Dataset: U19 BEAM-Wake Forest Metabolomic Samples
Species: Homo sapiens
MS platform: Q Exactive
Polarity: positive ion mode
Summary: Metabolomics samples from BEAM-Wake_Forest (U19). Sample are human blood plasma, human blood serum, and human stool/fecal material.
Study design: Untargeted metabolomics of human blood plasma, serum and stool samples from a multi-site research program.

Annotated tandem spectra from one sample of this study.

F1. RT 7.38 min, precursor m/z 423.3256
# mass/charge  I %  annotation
165.0912  100  C10H13O2+
81.0700  76  C6H9+
95.0856  41  C7H11+
109.1014  39  C8H13+
123.1171  28  C9H15+
121.1013  26  C9H13+
69.0702  21  C5H9+
205.1227  19  C13H17O2+
149.1328  19  C11H17+
107.0856  19  C8H11+
135.1171  19  C10H15+
137.1327  13  C10H17+
166.0945  12
93.0700  12  C7H9+
180.9898  12
175.1486  12  C13H19+
91.8883  10
133.1014  10  C10H13+
89.0598  9
150.1361  9
177.1642  8  C13H21+
161.1325  8  C12H17+
67.0546  8  C5H7+
203.1802  8  C15H23+
163.0753  7  C10H11O2+
231.1387  7  C15H19O2+
173.1327  7  C13H17+
159.1166  7  C12H15+
149.0964  7  C10H13O+
191.1801  7  C14H23+
123.0421  6
423.3231  6  precursor
102.9247  6
185.1323  6  C14H17+
57.0704  6  C4H9+
191.1071  6  C12H15O2+
Interpretation: Ion formula C29H43O2+; adduct and structure open. Class: Prenol lipids. Confidence 1.00.
Possible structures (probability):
  Vatiquinone, CC(C)=CCCC(C)=CCCC(C)=CCCC(C)(O)CCC1=C(C)C(=O)C(C)=C(C)C1=O as [M+H-H2O]+ 0.30
  CC(C)=CCCC(C)=CC=CC(C)=CCCC1(C)CCc2c(C)c(O)c(C)c(C)c2O1 as [M+H]+ 0.10
  other 0.60

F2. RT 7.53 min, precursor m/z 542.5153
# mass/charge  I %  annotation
524.5049  100  C33H66NO3+ (H2O lost)
270.2791  91  C17H36NO+
252.2686  85  C17H34N+
60.0448  53  C2H6NO+
81.0701  37  C6H9+
95.0856  36  C7H11+
525.5086  29
69.0702  23  C5H9+
272.2582  23  C16H34NO2+
97.1012  22  C7H13+
83.0857  21  C6H11+
240.2687  15  C16H34N+
253.2722  15
67.0546  15  C5H7+
55.0547  14  C4H7+
123.1171  12  C9H15+
70.0655  11  C4H8N+
109.1013  11  C8H13+
105.0701  11  C8H9+
271.2829  11
506.4943  10  C33H64NO2+ (2 H2O lost)
85.0762  9
91.8881  8
71.0858  8  C5H11+
111.1168  7  C8H15+
57.0704  6  C4H9+
273.2617  6
499.4206  6
233.8739  6
259.2006  6
227.1717  6
274.1264  6
101.9872  5
201.2431  5
285.7840  5
90.9185  5
Interpretation: Ion C33H68NO4+, likely [M+H]+ of C33H67NO4; structure open. Class: Sphingolipids. Confidence 0.97.

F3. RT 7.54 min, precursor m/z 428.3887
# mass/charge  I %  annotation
369.3517  100  C27H45+ (C2H5NO lost)
135.1171  68  C10H15+
95.0856  50  C7H11+
147.1172  48  C11H15+
81.0700  40  C6H9+
175.1483  39  C13H19+
370.3556  39
109.1014  36  C8H13+
71.0858  35  C5H11+
121.1013  35  C9H13+
243.2107  32  C18H27+
161.1323  31  C12H17+
123.1170  28  C9H15+
85.1013  28  C6H13+
133.1015  28  C10H13+
97.1012  27  C7H13+
83.0857  26  C6H11+
57.0704  23  C4H9+
149.1326  23  C11H17+
111.1170  23  C8H15+
69.0702  22  C5H9+
387.3624  21  C27H47O+ (C2H3N lost)
189.1641  19  C14H21+
215.1797  15  C16H23+
107.0855  15  C8H11+
93.0700  15  C7H9+
203.1800  14  C15H23+
165.0911  14
179.1795  13  C13H23+
233.2268  13  C17H29+
217.1951  13  C16H25+
137.1328  12  C10H17+
193.1952  12  C14H25+
259.2424  12  C19H31+
201.1645  11  C15H21+
187.1486  11  C14H19+
Interpretation: Tentative composition C29H50NO+. Confidence 0.60.

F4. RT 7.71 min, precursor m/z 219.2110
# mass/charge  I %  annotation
109.1014  100  C8H13+
81.0700  89  C6H9+
123.1171  82  C9H15+ (C7H12 lost)
95.0856  79  C7H11+
137.0826  52
179.0928  52
149.1327  36  C11H17+ (C5H10 lost)
67.0546  31  C5H7+
163.1484  31  C12H19+ (C4H8 lost)
121.1013  28  C9H13+ (C7H14 lost)
178.1094  27
135.1171  26  C10H15+ (C6H12 lost)
136.0873  25
161.0823  23
219.2110  22  precursor
87.0442  21
202.1094  19
112.0871  19
97.1013  17  C7H13+
110.0715  17
177.1137  16
137.1330  16  C10H17+ (C6H10 lost)
95.0604  16
124.0872  15
138.1031  14
69.0702  12  C5H9+
203.1301  11
109.0763  11
83.0856  10  C6H11+
107.0857  10  C8H11+
175.0976  9
93.0702  9  C7H9+
68.0499  9
82.0734  9
163.0981  9
98.0713  8
Interpretation: Ion formula C16H27+; adduct and structure open. Confidence 1.00.

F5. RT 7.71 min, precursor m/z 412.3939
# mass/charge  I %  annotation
95.0856  100  C7H11+
81.0701  68  C6H9+
109.1013  63  C8H13+
149.1327  54  C11H17+
135.1172  40  C10H15+
123.1171  37  C9H15+
371.3671  35  C27H47+ (C2H3N lost)
163.1479  29  C12H19+
69.0702  29  C5H9+
97.1013  28  C7H13+
71.0858  28  C5H11+
121.1015  28  C9H13+
137.1329  23  C10H17+
83.0857  22  C6H11+
57.0704  20  C4H9+
111.1170  19  C8H15+
151.1483  17  C11H19+
203.1795  17  C15H23+
125.1326  16  C9H17+
107.0856  16  C8H11+
205.1953  15  C15H25+
85.1013  14  C6H13+
245.2265  12  C18H29+
191.1800  12  C14H23+
177.1642  11  C13H21+
219.2108  11  C16H27+
165.1640  10  C12H21+
67.0546  10  C5H7+
93.0699  10  C7H9+
275.2739  8  C20H35+
217.1948  8  C16H25+
150.1362  8
112.1199  7
243.2112  7  C18H27+
207.2113  7  C15H27+
96.0890  7
Interpretation: Tentative composition C29H50N+. Confidence 0.77.

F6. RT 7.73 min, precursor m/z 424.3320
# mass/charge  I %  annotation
165.0913  100  C10H13O2+
81.0700  33  C6H9+
164.0835  33  C10H12O2+•
203.1073  22  C13H15O2+
95.0857  19  C7H11+
121.1015  16  C9H13+
109.1014  16  C8H13+
107.0858  16  C8H11+
123.1172  15  C9H15+
135.1172  15  C10H15+
424.3349  14  precursor
205.1230  13  C13H17O2+
149.1330  11  C11H17+
69.0703  11  C5H9+
147.1178  9  C11H15+
152.0575  8
104.9599  7
187.8822  7
160.0427  6
Interpretation: Level 4: C29H44O2+.

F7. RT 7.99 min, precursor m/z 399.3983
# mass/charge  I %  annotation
95.0855  100  C7H11+
109.1013  85  C8H13+
81.0700  75  C6H9+
135.1171  54  C10H15+
149.1326  52  C11H17+
123.1170  50  C9H15+
163.1481  44  C12H19+
121.1014  39  C9H13+
83.0856  36  C6H11+
69.0702  28  C5H9+
137.1329  27  C10H17+
97.1012  27  C7H13+
399.3988  26  precursor
71.0858  24  C5H11+
177.1638  23  C13H21+
57.0703  22  C4H9+
107.0856  19  C8H11+
203.1798  18  C15H23+
111.1170  17  C8H15+
151.1482  16  C11H19+
189.1640  15  C14H21+
67.0545  14  C5H7+
93.0700  13  C7H9+
191.1798  12  C14H23+
165.1638  10  C12H21+
55.0547  10  C4H7+
85.1013  10  C6H13+
217.1954  8  C16H25+
150.1361  8
231.2107  7  C17H27+
235.2424  7  C17H31+
110.1047  7
96.0888  7
205.1955  7  C15H25+
259.2415  7  C19H31+
179.1796  6  C13H23+
Interpretation: Ion formula C29H51+; adduct and structure open. Class: Steroids and steroid derivatives. Confidence 0.92.

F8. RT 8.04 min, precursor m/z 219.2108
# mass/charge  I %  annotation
109.1013  100  C8H13+
95.0856  96  C7H11+
81.0701  84  C6H9+
123.1170  79  C9H15+ (C7H12 lost)
67.0546  41  C5H7+
149.1327  40  C11H17+ (C5H10 lost)
137.0825  40
163.1480  33  C12H19+ (C4H8 lost)
135.1171  32  C10H15+ (C6H12 lost)
178.1092  29
179.0927  29
112.0870  23
107.0856  21  C8H11+
161.0824  19
137.1331  18  C10H17+ (C6H10 lost)
87.0443  18
93.0701  18  C7H9+
219.2112  18  precursor
136.0874  18
202.1094  17
121.1017  14  C9H13+ (C7H14 lost)
95.0606  13
110.0717  13
97.1014  12  C7H13+
69.0703  12  C5H9+
177.1140  11
83.0858  11  C6H11+
109.0762  11
138.1031  10
151.0980  10
97.0761  9
179.1298  8
56.0500  8
162.1032  8
203.1296  8
59.0609  7
Interpretation: Ion formula C16H27+; adduct and structure open. Confidence 1.00.

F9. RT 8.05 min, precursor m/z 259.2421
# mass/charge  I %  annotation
149.1327  100  C11H17+
135.1172  80  C10H15+
95.0856  67  C7H11+
163.1481  65  C12H19+ (C7H12 lost)
81.0701  62  C6H9+
259.2420  56  precursor
109.1013  55  C8H13+
107.0856  30  C8H11+
121.1014  30  C9H13+
123.1170  28  C9H15+
203.1799  22  C15H23+ (C4H8 lost)
67.0546  19  C5H7+
177.1640  19  C13H21+ (C6H10 lost)
93.0699  14  C7H9+
189.1636  13  C14H21+ (C5H10 lost)
79.0544  10  C6H7+
147.1169  9  C11H15+
97.1013  9  C7H13+
124.0873  9
218.1401  8
137.1330  8  C10H17+
164.1514  8
175.1479  8  C13H19+ (C6H12 lost)
134.0721  8
83.0857  7  C6H11+
73.0287  7
149.0827  7
226.2486  7
112.0871  7
175.0985  7
219.1350  7
134.1723  6
110.0713  6
69.0702  6  C5H9+
116.9498  5
69.9022  5
Interpretation: Ion formula C19H31+; adduct and structure open. Confidence 1.00.

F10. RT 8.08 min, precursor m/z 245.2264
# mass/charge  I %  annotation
149.1326  100  C11H17+ (C7H12 lost)
135.1171  94  C10H15+
121.1015  45  C9H13+
95.0856  42  C7H11+
245.2265  39  precursor
109.1013  35  C8H13+
81.0700  33  C6H9+
163.1480  29  C12H19+ (C6H10 lost)
189.1641  21  C14H21+ (C4H8 lost)
93.0699  19  C7H9+
107.0856  19  C8H11+
150.1359  15
205.1202  14
123.1170  14  C9H15+
67.0546  14  C5H7+
175.1485  12  C13H19+ (C5H10 lost)
124.0876  10
133.1016  8  C10H13+
79.0545  7  C6H7+
204.1251  6
122.1048  6
83.0857  5  C6H11+
163.0981  5
161.0823  5
147.1173  5  C11H15+ (C7H14 lost)
161.1328  5  C12H17+ (C6H12 lost)
97.1013  5  C7H13+
110.1047  5
122.0718  4
56.0500  4
112.0873  4
136.1207  4
202.1094  4
137.0826  4
82.0734  4
149.0826  4
Interpretation: Ion formula C18H29+; adduct and structure open. Confidence 1.00.

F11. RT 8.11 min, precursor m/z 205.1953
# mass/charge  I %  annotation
109.1013  100  C8H13+ (C7H12 lost)
95.0855  91  C7H11+
81.0700  54  C6H9+
149.1327  53  C11H17+ (C4H8 lost)
137.0826  50
123.1170  48  C9H15+ (C6H10 lost)
135.1171  45  C10H15+ (C5H10 lost)
67.0546  33  C5H7+
179.0930  29
122.0714  25
163.0981  24
93.0700  23  C7H9+
164.0935  21
121.1012  18  C9H13+ (C6H12 lost)
161.0823  16
189.1141  16
95.0604  15
81.0448  15
112.0871  14
205.1953  14  precursor
69.0702  14  C5H9+
165.0772  14
110.0714  13
136.0874  12
165.1137  12
107.0856  11  C8H11+ (C7H14 lost)
149.0823  11
107.0605  11
56.0499  11
109.0761  11
97.0760  11
164.1183  10
111.0917  10
68.0498  9
124.0872  9
187.0983  8
Interpretation: Ion formula C15H25+; adduct and structure open. Confidence 1.00.
Possible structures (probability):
  Cedrene, CC1=CCC23CC1C(C)(C)C2CCC3C as [M+H]+ 0.07
  Cedrol, CC1CCC2C(C)(C)C3CC12CCC3(C)O as [M+H-H2O]+ 0.06
  b-Eudesmol, C=C1CCCC2(C)CCC(C(C)(C)O)CC12 as [M+H-H2O]+ 0.04
  other 0.83

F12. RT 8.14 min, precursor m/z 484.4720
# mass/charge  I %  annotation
466.4619  100  C30H60NO2+ (H2O lost)
200.2012  58  C12H26NO+
284.2947  55  C18H38NO+
60.0448  47  C2H6NO+
266.2843  37  C18H36N+
95.0856  33  C7H11+
467.4651  30
81.0700  26  C6H9+
83.0857  25  C6H11+
109.1014  18  C8H13+
302.3054  17  C18H40NO2+
228.2322  15  C14H30NO+
256.2638  15  C16H34NO+
67.0546  15  C5H7+
57.0703  15  C4H9+
70.0655  14  C4H8N+
285.2988  13
448.4508  11  C30H58NO+ (2 H2O lost)
201.2056  10
69.0702  10  C5H9+
91.8883  10
55.0547  9  C4H7+
473.2925  8
268.9561  8
447.9472  7
56.0500  7  C3H6N+
71.0858  7  C5H11+
123.1172  7  C9H15+
423.7550  6
85.0649  6  C5H9O+
267.2878  6
223.7401  6
134.8860  6
72.9568  6
105.0092  6
429.5238  5
Interpretation: Ion C30H62NO3+, likely [M+H]+ of C30H61NO3; structure open. Class: Sphingolipids. Confidence 0.97.
